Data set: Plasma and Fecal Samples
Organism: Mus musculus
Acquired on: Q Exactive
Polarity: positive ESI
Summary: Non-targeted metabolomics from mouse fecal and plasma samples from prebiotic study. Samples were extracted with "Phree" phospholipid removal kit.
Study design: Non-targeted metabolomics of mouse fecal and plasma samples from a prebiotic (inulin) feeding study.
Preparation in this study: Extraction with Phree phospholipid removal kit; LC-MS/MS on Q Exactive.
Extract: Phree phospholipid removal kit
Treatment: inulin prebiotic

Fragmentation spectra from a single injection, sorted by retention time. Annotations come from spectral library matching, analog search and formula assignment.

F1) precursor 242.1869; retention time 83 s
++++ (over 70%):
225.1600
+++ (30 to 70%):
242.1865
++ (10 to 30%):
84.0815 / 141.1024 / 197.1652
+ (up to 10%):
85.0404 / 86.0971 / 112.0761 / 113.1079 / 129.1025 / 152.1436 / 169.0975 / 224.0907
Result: Ion C12H24N3O2+, likely [M+H]+ of C12H23N3O2; structure open. (p = 0.74).
Chance of each structure for C12H23N3O2 [M+H]+: 3-(4-aminobutyl)-6-(2-methylpropyl)piperazine-2,5-dione, CC(C)CC1NC(=O)C(CCCCN)NC1=O, p=40%; 3-(4-aminobutyl)-6-[(2S)-butan-2-yl]piperazine-2,5-dione, CCC(C)C1NC(=O)C(CCCCN)NC1=O (in silico), p=10%; something else, p=50%
Peaks: m/z 84.0815 C5H10N+ (loss of C7H14N2O2); m/z 86.0971 C5H12N+ (loss of C7H12N2O2); m/z 112.0761 C6H10NO+ (loss of C6H14N2O); m/z 113.1079 C6H13N2+ (loss of C6H11NO2); m/z 129.1025 C6H13N2O+ (loss of C6H11NO); m/z 141.1024 C7H13N2O+ (loss of C5H11NO); m/z 152.1436 C10H18N+ (loss of C2H6N2O2); m/z 197.1652 C11H21N2O+ (loss of CH3NO); m/z 225.1600 C12H21N2O2+ (loss of NH3); m/z 242.1865 C12H24N3O2+ (precursor)

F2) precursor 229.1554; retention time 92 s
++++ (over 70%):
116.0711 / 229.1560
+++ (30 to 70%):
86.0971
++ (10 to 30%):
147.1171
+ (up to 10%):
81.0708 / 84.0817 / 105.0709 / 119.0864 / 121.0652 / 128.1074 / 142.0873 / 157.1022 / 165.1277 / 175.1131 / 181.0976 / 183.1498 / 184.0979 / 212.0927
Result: Ion C11H21N2O3+, likely [M+H]+ of C11H20N2O3; structure open. Class: Carboxylic acids and derivatives. (p = 0.97).
Chance of each structure for C11H20N2O3 [M+H]+: H-Ile-Pro-OH, CCC(C)C(N)C(=O)N1CCCC1C(=O)O, p=7%; Leucylproline, CC(C)CC(N)C(=O)N1CCCC1C(=O)O, p=5%; something else, p=88%
Peaks: m/z 81.0708 C6H9+ (loss of C5H12N2O3); m/z 84.0817 C5H10N+ (loss of C6H11NO3); m/z 86.0971 C5H12N+ (loss of C6H9NO3); m/z 105.0709 C8H9+ (loss of C3H12N2O3); m/z 116.0711 C5H10NO2+ (loss of C6H11NO); m/z 119.0864 C9H11+ (loss of C2H10N2O3); m/z 121.0652 C8H9O+ (loss of C3H12N2O2); m/z 128.1074 C7H14NO+ (loss of C4H7NO2); m/z 142.0873 C7H12NO2+ (loss of C4H9NO); m/z 181.0976 C9H13N2O2+ (loss of C2H8O); m/z 183.1498 C10H19N2O+ (loss of CH2O2); m/z 184.0979 C9H14NO3+ (loss of C2H7N); m/z 229.1560 C11H21N2O3+ (precursor)

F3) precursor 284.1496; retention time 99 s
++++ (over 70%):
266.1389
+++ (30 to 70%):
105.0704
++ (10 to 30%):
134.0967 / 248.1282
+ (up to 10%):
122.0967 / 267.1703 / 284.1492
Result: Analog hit: a known compound | OCC(O)C(O)C(O)C(CO)NCCc1ccccc1 | [M+H]+ | delta -2.0157 | -H2. 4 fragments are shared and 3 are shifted. Formula C14H21NO5, [M+H]+. Most simply two fewer hydrogens (one more ring or double bond), position undetermined.
Peaks: m/z 105.0704 C8H9+ (loss of C6H13NO5); m/z 122.0967 C8H12N+ (loss of C6H10O5); m/z 134.0967 C9H12N+ (loss of C5H10O5); m/z 248.1282 C14H18NO3+ (loss of 2 H2O); m/z 266.1389 C14H20NO4+ (loss of H2O); m/z 284.1492 C14H22NO5+ (precursor)

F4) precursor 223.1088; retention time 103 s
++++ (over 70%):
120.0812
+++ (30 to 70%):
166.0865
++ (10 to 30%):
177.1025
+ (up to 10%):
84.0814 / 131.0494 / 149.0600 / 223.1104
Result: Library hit: Glycyl-L-phenylalanine; C11H14N2O3; [M+H]+; NCC(=O)NC(Cc1ccccc1)C(=O)O. Class: Organic acids and derivatives / Carboxylic acids and derivatives.
Peaks: m/z 120.0812 C8H10N+ phenylalanine immonium; m/z 131.0494 C9H7O+ (loss of C2H8N2O2); m/z 149.0600 C9H9O2+ (*C(Cc1ccccc1)C(=O)O); m/z 166.0865 C9H12NO2+ (*NC(Cc1ccccc1)C(=O)O); m/z 177.1025 C10H13N2O+ (loss of CH2O2); m/z 223.1104 C11H15N2O3+ (precursor)

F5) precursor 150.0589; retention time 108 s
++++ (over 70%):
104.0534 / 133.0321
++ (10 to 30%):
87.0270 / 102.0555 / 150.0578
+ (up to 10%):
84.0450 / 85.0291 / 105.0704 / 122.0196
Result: Methionine, CSCCC(N)C(=O)O; C5H11NO2S, [M+H]+. No standard was run. Class: Carboxylic acids and derivatives. (p = 0.91).
Chance of each structure for C5H11NO2S [M+H]+: Methionine, CSCCC(N)C(=O)O, p=91%; something else, p=9%
Peaks: m/z 87.0270 C4H7S+ (loss of CH5NO2); m/z 102.0555 C4H8NO2+ (loss of CH4S); m/z 104.0534 C4H10NS+ (loss of CH2O2); m/z 133.0321 C5H9O2S+ (loss of NH3); m/z 150.0578 C5H12NO2S+ (precursor)

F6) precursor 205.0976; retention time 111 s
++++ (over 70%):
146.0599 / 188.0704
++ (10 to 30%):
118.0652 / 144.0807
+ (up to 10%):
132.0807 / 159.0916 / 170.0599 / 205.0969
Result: Tryptophan, C11H12N2O2, [M+H]+, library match (level 2). SMILES NC(Cc1c[nH]c2ccccc12)C(=O)O Alternative with the same formula: O=C(O)CNCc1c[nH]c2ccccc12. Belongs to Indoles and derivatives.
Peaks: m/z 118.0652 C8H8N+ (loss of C3H5NO2); m/z 132.0807 C9H10N+ (loss of C2H3NO2); m/z 144.0807 C10H10N+ (loss of CH3NO2); m/z 146.0599 C9H8NO+ (loss of C2H5NO); m/z 159.0916 C10H11N2+ (loss of CH2O2); m/z 170.0599 C11H8NO+ (loss of H2O + NH3); m/z 188.0704 C11H10NO2+ (loss of NH3); m/z 205.0969 C11H13N2O2+ (precursor)

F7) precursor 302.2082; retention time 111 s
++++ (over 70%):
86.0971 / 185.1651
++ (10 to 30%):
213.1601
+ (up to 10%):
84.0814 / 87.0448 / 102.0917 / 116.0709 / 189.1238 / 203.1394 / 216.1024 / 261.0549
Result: Ion C14H28N3O4+, likely [M+H]+ of C14H27N3O4; structure open. Class: Polypeptides. (p = 0.98).
Peaks: m/z 86.0971 C5H12N+; m/z 102.0917 C5H12NO+; m/z 185.1651 C10H21N2O+ (loss of C4H7NO3); m/z 189.1238 C8H17N2O3+ (loss of C6H11NO); m/z 203.1394 C9H19N2O3+ (loss of C5H9NO); m/z 213.1601 C11H21N2O2+ (loss of C3H7NO2)

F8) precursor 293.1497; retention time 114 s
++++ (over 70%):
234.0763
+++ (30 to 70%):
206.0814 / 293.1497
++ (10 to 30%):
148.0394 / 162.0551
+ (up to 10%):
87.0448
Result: Best ion formula, uncertain: C15H21N2O4+. Another ion of the same compound would help confirm this. (p = 0.75).
Peaks: m/z 148.0394 C8H6NO2+ (loss of C7H15NO2); m/z 162.0551 C9H8NO2+ (loss of C6H13NO2); m/z 206.0814 C11H12NO3+ (loss of C4H9NO); m/z 234.0763 C12H12NO4+ (loss of C3H9N); m/z 293.1497 C15H21N2O4+ (precursor)

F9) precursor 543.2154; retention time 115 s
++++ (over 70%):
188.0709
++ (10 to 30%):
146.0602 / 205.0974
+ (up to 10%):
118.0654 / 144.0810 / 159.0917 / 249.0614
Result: Unknown.

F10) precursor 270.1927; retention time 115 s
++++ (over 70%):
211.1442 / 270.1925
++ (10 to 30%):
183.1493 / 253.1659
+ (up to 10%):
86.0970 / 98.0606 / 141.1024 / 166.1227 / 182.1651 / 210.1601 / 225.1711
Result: Ion formula C12H24N5O2+; adduct and structure open. Class: Carboxylic acids and derivatives. (p = 1.00).
Peaks: m/z 98.0606 C5H8NO+ (loss of C7H16N4O); m/z 182.1651 C10H20N3+ (loss of C2H4N2O2); m/z 183.1493 C10H19N2O+ (loss of C2H5N3O); m/z 210.1601 C11H20N3O+ (loss of CH4N2O); m/z 211.1442 C11H19N2O2+ (loss of CH5N3); m/z 253.1659 C12H21N4O2+ (loss of NH3); m/z 270.1925 C12H24N5O2+ (precursor)

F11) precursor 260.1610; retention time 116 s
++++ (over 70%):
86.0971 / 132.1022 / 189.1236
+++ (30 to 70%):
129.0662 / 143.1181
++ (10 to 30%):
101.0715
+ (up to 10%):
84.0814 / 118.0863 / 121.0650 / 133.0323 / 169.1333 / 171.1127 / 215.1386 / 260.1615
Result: Ion C11H22N3O4+, likely [M+H]+ of C11H21N3O4; structure open. Class: Polypeptides. (p = 1.00).
Chance of each structure for C11H21N3O4 [M+H]+: Ala-Gly-Leu, CC(C)CC(NC(=O)CNC(=O)C(C)N)C(=O)O, p=45%; Ala-Gly-Ile, CCC(C)C(NC(=O)CNC(=O)C(C)N)C(=O)O, p=7%; something else, p=48%
Peaks: m/z 84.0814 C5H10N+ (loss of C6H12N2O4); m/z 86.0971 C5H12N+ (loss of C6H10N2O4); m/z 101.0715 C4H9N2O+ (loss of C7H13NO3); m/z 118.0863 C5H12NO2+ (loss of C6H10N2O2); m/z 129.0662 C5H9N2O2+ (loss of C6H13NO2); m/z 132.1022 C6H14NO2+ (loss of C5H8N2O2); m/z 143.1181 C7H15N2O+ (loss of C4H7NO3); m/z 171.1127 C8H15N2O2+ (loss of C3H7NO2); m/z 189.1236 C8H17N2O3+ (loss of C3H5NO); m/z 215.1386 C10H19N2O3+ (loss of CH3NO); m/z 260.1615 C11H22N3O4+ (precursor)

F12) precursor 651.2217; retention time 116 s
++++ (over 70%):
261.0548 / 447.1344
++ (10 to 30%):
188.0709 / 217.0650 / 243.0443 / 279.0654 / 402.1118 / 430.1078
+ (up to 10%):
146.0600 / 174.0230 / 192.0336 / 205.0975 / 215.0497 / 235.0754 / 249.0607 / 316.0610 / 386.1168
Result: Unassigned.

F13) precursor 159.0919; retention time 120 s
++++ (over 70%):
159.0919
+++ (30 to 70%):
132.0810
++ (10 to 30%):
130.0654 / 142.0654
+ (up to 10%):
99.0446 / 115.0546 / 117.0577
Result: Ion C10H11N2+, likely [M+H]+ of C10H10N2; structure open. (p = 0.81).
Chance of each structure for C10H10N2 [M+H]+: 1,2,3,4-tetrahydropyrrolo[2,3-b]indole, c1ccc2c3c([nH]c2c1)NCC3, p=15%; something else, p=85%
Peaks: m/z 115.0546 C9H7+ (loss of CH4N2); m/z 130.0654 C9H8N+ (loss of CH3N); m/z 132.0810 C9H10N+ (loss of HCN); m/z 142.0654 C10H8N+ (loss of NH3); m/z 159.0919 C10H11N2+ (precursor)

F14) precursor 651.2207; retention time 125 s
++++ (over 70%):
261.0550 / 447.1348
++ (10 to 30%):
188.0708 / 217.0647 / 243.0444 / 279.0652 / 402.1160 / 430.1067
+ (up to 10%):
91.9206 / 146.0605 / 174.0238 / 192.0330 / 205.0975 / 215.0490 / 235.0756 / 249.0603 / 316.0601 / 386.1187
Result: No annotation.

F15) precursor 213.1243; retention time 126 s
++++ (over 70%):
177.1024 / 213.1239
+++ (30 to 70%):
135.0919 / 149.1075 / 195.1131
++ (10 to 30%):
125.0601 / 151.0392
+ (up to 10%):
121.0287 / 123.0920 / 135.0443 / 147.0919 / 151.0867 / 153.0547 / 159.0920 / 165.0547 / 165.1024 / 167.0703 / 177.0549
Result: Ion C10H17N2O3+, likely [M+H]+ of C10H16N2O3; structure open. (p = 0.99).
Peaks: m/z 121.0287 C7H5O2+ (loss of C3H12N2O); m/z 123.0920 C7H11N2+ (loss of C3H6O3); m/z 125.0601 C7H9O2+ (loss of C3H8N2O); m/z 135.0443 C8H7O2+ (loss of C2H10N2O); m/z 135.0919 C8H11N2+ (loss of C2H6O3); m/z 147.0919 C9H11N2+ (loss of CH6O3); m/z 149.1075 C9H13N2+ (loss of CH2O2 + H2O); m/z 151.0867 C8H11N2O+ (loss of C2H6O2); m/z 153.0547 C8H9O3+ (loss of C2H8N2); m/z 159.0920 C10H11N2+ (loss of 3 H2O); m/z 165.1024 C9H13N2O+ (loss of CH4O2); m/z 167.0703 C9H11O3+ (loss of CH6N2); m/z 177.1024 C10H13N2O+ (loss of 2 H2O); m/z 195.1131 C10H15N2O2+ (loss of H2O); m/z 213.1239 C10H17N2O3+ (precursor)

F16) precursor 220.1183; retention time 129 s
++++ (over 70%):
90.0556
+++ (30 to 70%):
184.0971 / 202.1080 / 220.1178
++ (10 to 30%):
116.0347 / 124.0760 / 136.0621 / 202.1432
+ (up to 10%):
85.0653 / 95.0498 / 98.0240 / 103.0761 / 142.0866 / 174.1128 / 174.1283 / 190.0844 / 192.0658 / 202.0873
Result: [M+H]+ of C9H17NO5. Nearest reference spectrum pantothenic acid, CC(C)(CO)C(O)C(=O)NCCC(=O)O; the fit is partial, so an isomer is as likely. (Organic oxygen compounds / Organooxygen compounds).
Peaks: m/z 85.0653 C5H9O+ (loss of C4H9NO4); m/z 90.0556 C3H8NO2+ (loss of C6H10O3); m/z 95.0498 C6H7O+ (loss of C3H11NO4); m/z 98.0240 C4H4NO2+ (loss of C5H14O3); m/z 103.0761 C5H11O2+ (loss of C4H7NO3); m/z 116.0347 C4H6NO3+ (loss of C5H12O2); m/z 124.0760 C7H10NO+ (loss of C2H8O4); m/z 142.0866 C7H12NO2+ (loss of C2H6O3); m/z 174.1128 C8H16NO3+ (loss of CH2O2); m/z 184.0971 C9H14NO3+ (loss of 2 H2O); m/z 202.1080 C9H16NO4+ (loss of H2O); m/z 220.1178 C9H18NO5+ (precursor)

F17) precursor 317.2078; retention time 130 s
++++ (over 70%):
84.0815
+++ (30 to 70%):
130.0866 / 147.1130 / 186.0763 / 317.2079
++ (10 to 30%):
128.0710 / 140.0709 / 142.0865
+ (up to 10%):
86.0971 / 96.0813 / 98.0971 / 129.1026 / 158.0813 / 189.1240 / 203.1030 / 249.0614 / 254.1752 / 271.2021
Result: Ion C15H29N2O5+, likely [M+H]+ of C15H28N2O5; structure open. Class: Carboxylic acids and derivatives. (p = 0.78).
Chance of each structure for C15H28N2O5 [M+H]+: 9-[[(5S)-5-amino-5-carboxypentyl]amino]-9-oxononanoic acid, NC(CCCCNC(=O)CCCCCCCC(=O)O)C(=O)O, p=13%; 9-[[(1S)-5-amino-1-carboxypentyl]amino]-9-oxononanoic acid, NCCCCC(NC(=O)CCCCCCCC(=O)O)C(=O)O (in silico), p=4%; something else, p=83%
Peaks: m/z 84.0815 C5H10N+; m/z 98.0971 C6H12N+; m/z 128.0710 C6H10NO2+ (loss of C9H19NO3); m/z 129.1026 C6H13N2O+ (loss of C9H16O4); m/z 130.0866 C6H12NO2+ (loss of C9H17NO3); m/z 140.0709 C7H10NO2+ (loss of C8H19NO3); m/z 142.0865 C7H12NO2+ (loss of C8H17NO3); m/z 147.1130 C6H15N2O2+ (loss of C9H14O3); m/z 158.0813 C7H12NO3+ (loss of C8H17NO2); m/z 186.0763 C8H12NO4+ (loss of C7H17NO); m/z 203.1030 C8H15N2O4+ (loss of C7H14O); m/z 254.1752 C14H24NO3+ (loss of CH5NO2); m/z 317.2079 C15H29N2O5+ (precursor)

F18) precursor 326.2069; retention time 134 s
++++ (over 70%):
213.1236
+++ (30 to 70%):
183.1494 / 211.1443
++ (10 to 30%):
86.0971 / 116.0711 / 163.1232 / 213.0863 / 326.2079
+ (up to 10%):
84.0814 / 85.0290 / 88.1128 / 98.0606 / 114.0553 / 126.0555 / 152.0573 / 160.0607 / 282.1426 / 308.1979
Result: Ion C16H28N3O4+, likely [M+H]+ of C16H27N3O4; structure open. Class: Polypeptides. (p = 0.95).
Chance of each structure for C16H27N3O4 [M+H]+: Ile-Pro-Pro, CCC(C)C(N)C(=O)N1CCCC1C(=O)N1CCCC1C(=O)O, p=23%; Leu-Pro-Pro, CC(C)CC(N)C(=O)N1CCCC1C(=O)N1CCCC1C(=O)O, p=21%; something else, p=56%
Peaks: m/z 84.0814 C5H10N+; m/z 85.0290 C4H5O2+; m/z 86.0971 C5H12N+; m/z 88.1128 C5H14N+; m/z 98.0606 C5H8NO+; m/z 114.0553 C5H8NO2+; m/z 116.0711 C5H10NO2+; m/z 126.0555 C6H8NO2+; m/z 160.0607 C6H10NO4+ (loss of C10H18N2); m/z 163.1232 C10H15N2+ (loss of C6H13NO4); m/z 183.1494 C10H19N2O+ (loss of C6H9NO3); m/z 211.1443 C11H19N2O2+ (loss of C5H9NO2); m/z 213.1236 C10H17N2O3+ (loss of C6H11NO); m/z 308.1979 C16H26N3O3+ (loss of H2O); m/z 326.2079 C16H28N3O4+ (precursor)

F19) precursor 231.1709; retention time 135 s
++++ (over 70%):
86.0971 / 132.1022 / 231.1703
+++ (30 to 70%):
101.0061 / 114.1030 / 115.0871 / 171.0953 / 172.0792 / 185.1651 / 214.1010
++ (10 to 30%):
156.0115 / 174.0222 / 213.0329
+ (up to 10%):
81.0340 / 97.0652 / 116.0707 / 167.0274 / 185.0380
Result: Ion C11H23N2O3+, likely [M+H]+ of C11H22N2O3; structure open. Class: Carboxylic acids and derivatives. (p = 0.91).
Chance of each structure for C11H22N2O3 [M+H]+: 2-(5-aminopentanoylamino)-4-methylpentanoic acid, CC(C)CC(NC(=O)CCCCN)C(=O)O, p=22%; Valylleucine, CC(C)CC(NC(=O)C(N)C(C)C)C(=O)O, p=10%; 2-(3-isobutylureido)-3-methylpentanoic acid, CCC(C)C(NC(=O)NCC(C)C)C(=O)O, p=3%; something else, p=65%
Peaks: m/z 81.0340 C5H5O+ (loss of C6H18N2O2); m/z 86.0971 C5H12N+ (loss of C6H11NO3); m/z 97.0652 C6H9O+ (loss of C5H14N2O2); m/z 115.0871 C5H11N2O+ (loss of C6H12O2); m/z 116.0707 C5H10NO2+ (loss of C6H13NO); m/z 132.1022 C6H14NO2+ (loss of C5H9NO); m/z 185.1651 C10H21N2O+ (loss of CH2O2); m/z 231.1703 C11H23N2O3+ (precursor)

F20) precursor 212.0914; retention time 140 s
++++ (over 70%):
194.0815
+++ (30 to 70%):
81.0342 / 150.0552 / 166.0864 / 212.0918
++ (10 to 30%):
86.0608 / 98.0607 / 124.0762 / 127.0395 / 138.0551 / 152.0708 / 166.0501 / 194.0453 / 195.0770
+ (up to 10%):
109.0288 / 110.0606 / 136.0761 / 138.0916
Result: Ion C10H14NO4+, likely [M+H]+ of C10H13NO4; structure open. (p = 0.82).
Peaks: m/z 81.0342 C5H5O+ (loss of C5H9NO3); m/z 86.0608 C4H8NO+ (loss of C6H6O3); m/z 98.0607 C5H8NO+ (loss of C5H6O3); m/z 109.0288 C6H5O2+ (loss of C4H9NO2); m/z 110.0606 C6H8NO+ (loss of C4H6O3); m/z 124.0762 C7H10NO+ (loss of C3H4O3); m/z 127.0395 C6H7O3+ (loss of C4H7NO); m/z 136.0761 C8H10NO+ (loss of C2H4O3); m/z 138.0551 C7H8NO2+ (loss of C3H6O2); m/z 138.0916 C8H12NO+ (loss of C2H2O3); m/z 150.0552 C8H8NO2+ (loss of C2H6O2); m/z 152.0708 C8H10NO2+ (loss of C2H4O2); m/z 166.0501 C8H8NO3+ (loss of C2H6O); m/z 166.0864 C9H12NO2+ (loss of CH2O2); m/z 194.0815 C10H12NO3+ (loss of H2O); m/z 212.0918 C10H14NO4+ (precursor)

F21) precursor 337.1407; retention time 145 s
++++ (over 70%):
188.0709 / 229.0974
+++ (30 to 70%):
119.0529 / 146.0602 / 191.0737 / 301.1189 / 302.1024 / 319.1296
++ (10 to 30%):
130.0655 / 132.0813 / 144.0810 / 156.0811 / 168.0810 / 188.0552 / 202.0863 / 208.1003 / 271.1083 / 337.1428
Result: Ion C16H21N2O6+, likely [M+H]+ of C16H20N2O6; structure open. (p = 0.97).
Chance of each structure for C16H20N2O6 [M+H]+: NC(Cc1cn(C2OCC(O)C(O)C2O)c2ccccc12)C(=O)O, p=8%; NC(Cc1c(C2OCC(O)C(O)C2O)[nH]c2ccccc12)C(=O)O, p=8%; NC(Cc1cn(C2OC(CO)C(O)C2O)c2ccccc12)C(=O)O (in silico), p=5%; O=C(O)C1Cc2c([nH]c3ccccc23)C(C(O)C(O)C(O)CO)N1, p=5%; something else, p=74%
Peaks: m/z 130.0655 C9H8N+; m/z 132.0813 C9H10N+; m/z 144.0810 C10H10N+ (loss of C6H11NO6); m/z 146.0602 C9H8NO+ (loss of C7H13NO5); m/z 156.0811 C11H10N+ (loss of C5H11NO6); m/z 168.0810 C12H10N+ (loss of C4H11NO6); m/z 188.0552 C7H10NO5+ (loss of C9H11NO); m/z 188.0709 C11H10NO2+ (loss of C5H11NO4); m/z 191.0737 C14H9N+•; m/z 202.0863 C12H12NO2+ (loss of C4H9NO4); m/z 208.1003 C14H12N2+•; m/z 229.0974 C13H13N2O2+ (loss of C3H8O4); m/z 271.1083 C15H15N2O3+ (loss of CH6O3); m/z 301.1189 C16H17N2O4+ (loss of 2 H2O); m/z 302.1024 C16H16NO5+ (loss of H2O + NH3); m/z 319.1296 C16H19N2O5+ (loss of H2O); m/z 337.1428 C16H21N2O6+ (precursor)

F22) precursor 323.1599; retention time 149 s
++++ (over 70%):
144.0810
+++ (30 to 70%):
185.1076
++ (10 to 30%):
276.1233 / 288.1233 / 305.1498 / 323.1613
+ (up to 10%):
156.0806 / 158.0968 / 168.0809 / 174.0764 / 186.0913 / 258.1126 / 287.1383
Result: Ion C16H23N2O5+, likely [M+H]+ of C16H22N2O5; structure open. (p = 0.98).
Chance of each structure for C16H22N2O5 [M+H]+: OCC1OC(O)C(NCCc2c[nH]c3ccccc23)C(O)C1O (in silico), p=7%; NCCc1cn(C2OC(CO)C(O)C(O)C2O)c2ccccc12, p=6%; OCC1OC(NCCc2c[nH]c3ccccc23)C(O)C(O)C1O (in silico), p=3%; something else, p=84%
Peaks: m/z 144.0810 C10H10N+ (loss of C6H13NO5); m/z 156.0806 C11H10N+ (loss of C5H13NO5); m/z 174.0764 C7H12NO4+ (loss of C9H11NO); m/z 185.1076 C12H13N2+ (loss of C4H10O5); m/z 258.1126 C15H16NO3+ (loss of CH7NO2); m/z 276.1233 C15H18NO4+ (loss of CH5NO); m/z 288.1233 C16H18NO4+ (loss of H2O + NH3); m/z 305.1498 C16H21N2O4+ (loss of H2O); m/z 323.1613 C16H23N2O5+ (precursor)

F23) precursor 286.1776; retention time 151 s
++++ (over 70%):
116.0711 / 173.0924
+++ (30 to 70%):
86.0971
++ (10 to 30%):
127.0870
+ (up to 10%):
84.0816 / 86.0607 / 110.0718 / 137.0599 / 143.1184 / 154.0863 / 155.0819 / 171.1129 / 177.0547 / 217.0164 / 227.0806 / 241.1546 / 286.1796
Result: Ion C13H24N3O4+, likely [M+H]+ of C13H23N3O4; structure open. (p = 0.98).
Chance of each structure for C13H23N3O4 [M+H]+: CC(C)CC(N)C(=O)NCC(=O)N1CCCC1C(=O)O, p=21%; Gly-Leu-Pro, CC(C)CC(NC(=O)CN)C(=O)N1CCCC1C(=O)O, p=12%; Ile-Gly-Pro, CCC(C)C(N)C(=O)NCC(=O)N1CCCC1C(=O)O, p=5%; something else, p=62%
Peaks: m/z 84.0816 C5H10N+; m/z 86.0971 C5H12N+; m/z 116.0711 C5H10NO2+ (loss of C8H14N2O2); m/z 127.0870 C6H11N2O+ (loss of C7H13NO3); m/z 155.0819 C7H11N2O2+ (loss of C6H13NO2); m/z 171.1129 C8H15N2O2+ (loss of C5H9NO2); m/z 173.0924 C7H13N2O3+ (loss of C6H11NO); m/z 286.1796 C13H24N3O4+ (precursor)

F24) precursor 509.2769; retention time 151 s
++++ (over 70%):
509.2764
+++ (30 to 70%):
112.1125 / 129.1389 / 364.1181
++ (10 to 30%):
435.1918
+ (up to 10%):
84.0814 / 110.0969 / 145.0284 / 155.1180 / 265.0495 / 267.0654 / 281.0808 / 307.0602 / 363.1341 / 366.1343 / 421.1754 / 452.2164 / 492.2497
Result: Ion C28H37N4O5+, likely [M+H]+ of C28H36N4O5; structure open. (p = 0.98).
Peaks: m/z 84.0814 C5H10N+; m/z 112.1125 C7H14N+; m/z 129.1389 C7H17N2+; m/z 155.1180 C8H15N2O+; m/z 265.0495 C16H9O4+; m/z 281.0808 C17H13O4+; m/z 307.0602 C18H11O5+; m/z 363.1341 C21H19N2O4+ (loss of C7H18N2O); m/z 364.1181 C21H18NO5+ (loss of C7H19N3); m/z 421.1754 C24H25N2O5+ (loss of C4H12N2); m/z 435.1918 C25H27N2O5+ (loss of C3H10N2); m/z 492.2497 C28H34N3O5+ (loss of NH3); m/z 509.2764 C28H37N4O5+ (precursor)

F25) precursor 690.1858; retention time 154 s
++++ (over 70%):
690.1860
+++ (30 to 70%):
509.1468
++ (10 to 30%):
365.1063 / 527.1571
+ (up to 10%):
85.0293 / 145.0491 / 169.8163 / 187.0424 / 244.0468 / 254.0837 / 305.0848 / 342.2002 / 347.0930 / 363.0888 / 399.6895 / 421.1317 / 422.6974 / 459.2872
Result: No annotation.

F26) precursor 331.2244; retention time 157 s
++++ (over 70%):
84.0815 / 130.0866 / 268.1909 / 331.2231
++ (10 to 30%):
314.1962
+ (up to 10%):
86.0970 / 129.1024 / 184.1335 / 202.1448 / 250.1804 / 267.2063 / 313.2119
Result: Level 3: related to the [M+H]+ ion of Lys-C8:0, CCCCCCCC(=O)NC(CCCCN)C(=O)O, with +C2H2O2 (+58.0055 Da). (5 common, 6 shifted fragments) Ion C16H31N2O5+, neutral C16H30N2O5. The formula is firmer than the structure.
Peaks: m/z 84.0815 C5H10N+; m/z 86.0970 C5H12N+; m/z 129.1024 C6H13N2O+; m/z 130.0866 C6H12NO2+; m/z 184.1335 C10H18NO2+ (loss of C6H13NO3); m/z 202.1448 C10H20NO3+ (loss of C6H11NO2); m/z 268.1909 C15H26NO3+ (loss of CH5NO2); m/z 313.2119 C16H29N2O4+ (loss of H2O); m/z 314.1962 C16H28NO5+ (loss of NH3); m/z 331.2231 C16H31N2O5+ (precursor)

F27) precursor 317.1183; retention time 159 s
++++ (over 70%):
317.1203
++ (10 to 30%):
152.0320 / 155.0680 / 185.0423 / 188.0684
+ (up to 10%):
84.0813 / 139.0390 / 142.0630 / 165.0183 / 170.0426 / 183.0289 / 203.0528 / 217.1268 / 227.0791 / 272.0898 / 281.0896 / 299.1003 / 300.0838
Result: Not annotated.

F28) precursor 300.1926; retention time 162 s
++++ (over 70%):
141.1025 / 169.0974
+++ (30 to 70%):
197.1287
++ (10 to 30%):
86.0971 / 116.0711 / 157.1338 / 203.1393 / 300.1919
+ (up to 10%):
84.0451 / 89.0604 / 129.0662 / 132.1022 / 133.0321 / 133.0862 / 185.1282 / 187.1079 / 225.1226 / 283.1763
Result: Ion C14H26N3O4+, likely [M+H]+ of C14H25N3O4; structure open. Class: Carboxylic acids and derivatives. (p = 0.96).
Peaks: m/z 84.0451 C4H6NO+; m/z 86.0971 C5H12N+; m/z 116.0711 C5H10NO2+ (loss of C9H16N2O2); m/z 129.0662 C5H9N2O2+ (loss of C9H17NO2); m/z 132.1022 C6H14NO2+ (loss of C8H12N2O2); m/z 141.1025 C7H13N2O+ (loss of C7H13NO3); m/z 157.1338 C8H17N2O+ (loss of C6H9NO3); m/z 169.0974 C8H13N2O2+ (loss of C6H13NO2); m/z 197.1287 C10H17N2O2+ (loss of C4H9NO2); m/z 203.1393 C9H19N2O3+ (loss of C5H7NO); m/z 300.1919 C14H26N3O4+ (precursor)

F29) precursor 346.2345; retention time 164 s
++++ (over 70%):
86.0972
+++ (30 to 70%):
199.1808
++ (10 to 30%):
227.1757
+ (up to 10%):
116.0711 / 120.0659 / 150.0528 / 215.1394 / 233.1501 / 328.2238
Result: Ion C16H32N3O5+, likely [M+H]+ of C16H31N3O5; structure open. Class: Polypeptides. (p = 1.00).
Peaks: m/z 86.0972 C5H12N+; m/z 199.1808 C11H23N2O+ (loss of C5H9NO4); m/z 215.1394 C10H19N2O3+ (loss of C6H13NO2); m/z 227.1757 C12H23N2O2+ (loss of C4H9NO3); m/z 233.1501 C10H21N2O4+ (loss of C6H11NO); m/z 328.2238 C16H30N3O4+ (loss of H2O)
